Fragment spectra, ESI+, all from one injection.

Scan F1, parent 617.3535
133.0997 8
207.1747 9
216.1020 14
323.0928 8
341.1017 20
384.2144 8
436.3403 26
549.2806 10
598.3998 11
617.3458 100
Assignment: No annotation. It comes off at 564 s.

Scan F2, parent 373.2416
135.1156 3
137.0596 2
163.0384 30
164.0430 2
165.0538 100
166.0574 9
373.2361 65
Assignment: C23H33O4+; most likely C23H32O4 as [M+H]+. No structure assigned. Confidence 0.94. It comes off at 579 s.
Structure candidates for C23H32O4 [M+H]+, most likely first: LL-Z1272.Episilon, CC(=CCc1c(O)cc(C)c(C=O)c1O)CCC1(C)C(C)CCC(=O)C1C, p=0.23 | Cc1cc(O)c2c(c1C=O)OC1(C2)C(C)CCC2C(C)(C)C(O)CCC21C, p=0.17 | CC1=C(Cc2c(O)cc(C)c(C=O)c2O)C2(C)CCC(O)C(C)(C)C2CC1, p=0.05 | none of these, p=0.55
Peak formulas, by exact mass: 163.0384 = C9H7O3+ | 165.0538 = C9H9O3+ | 373.2361 = C23H33O4+ precursor

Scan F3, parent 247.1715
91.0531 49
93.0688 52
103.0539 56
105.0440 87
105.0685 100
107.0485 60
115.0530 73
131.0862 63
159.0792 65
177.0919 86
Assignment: Composition C16H23O2+; not identified further. Confidence 1.00. It comes off at 540 s.
Peak formulas, by exact mass: 91.0531 = C7H7+ | 93.0688 = C7H9+ | 103.0539 = C8H7+ | 105.0685 = C8H9+ | 107.0485 = C7H7O+ | 115.0530 = C9H7+ | 131.0862 = C10H11+ | 159.0792 = C11H11O+

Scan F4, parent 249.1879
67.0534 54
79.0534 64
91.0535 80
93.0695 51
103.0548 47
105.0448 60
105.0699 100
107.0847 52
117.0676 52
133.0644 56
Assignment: Composition C16H25O2+; not identified further. Confidence 0.99. It comes off at 560 s.
Peak formulas, by exact mass: 67.0534 = C5H7+ | 79.0534 = C6H7+ | 91.0535 = C7H7+ | 93.0695 = C7H9+ | 103.0548 = C8H7+ | 105.0699 = C8H9+ | 107.0847 = C8H11+ | 133.0644 = C9H9O+

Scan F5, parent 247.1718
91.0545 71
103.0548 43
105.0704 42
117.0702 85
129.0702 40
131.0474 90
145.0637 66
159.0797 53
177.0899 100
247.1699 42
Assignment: Composition C16H23O2+; not identified further. Confidence 1.00. It comes off at 533 s.
Peak formulas, by exact mass: 91.0545 = C7H7+ | 103.0548 = C8H7+ | 105.0704 = C8H9+ | 117.0702 = C9H9+ | 129.0702 = C10H9+ | 145.0637 = C10H9O+ | 159.0797 = C11H11O+ | 177.0899 = C11H13O2+ | 247.1699 = C16H23O2+ precursor

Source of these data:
Sample origin: Stachybotrys
MS platform: Xevo G2 Q-Tof
Study design: Saprobic Stachybotrys fungi isolated from semi-arid regions of Brazil were cultured with different additives, likely to induce spirolactam/spirolactone metabolites. Each treatment has a matching blank (medium) sample.
Treatment: SAHA (HDAC inhibitor)
Study: Stachybotrys at
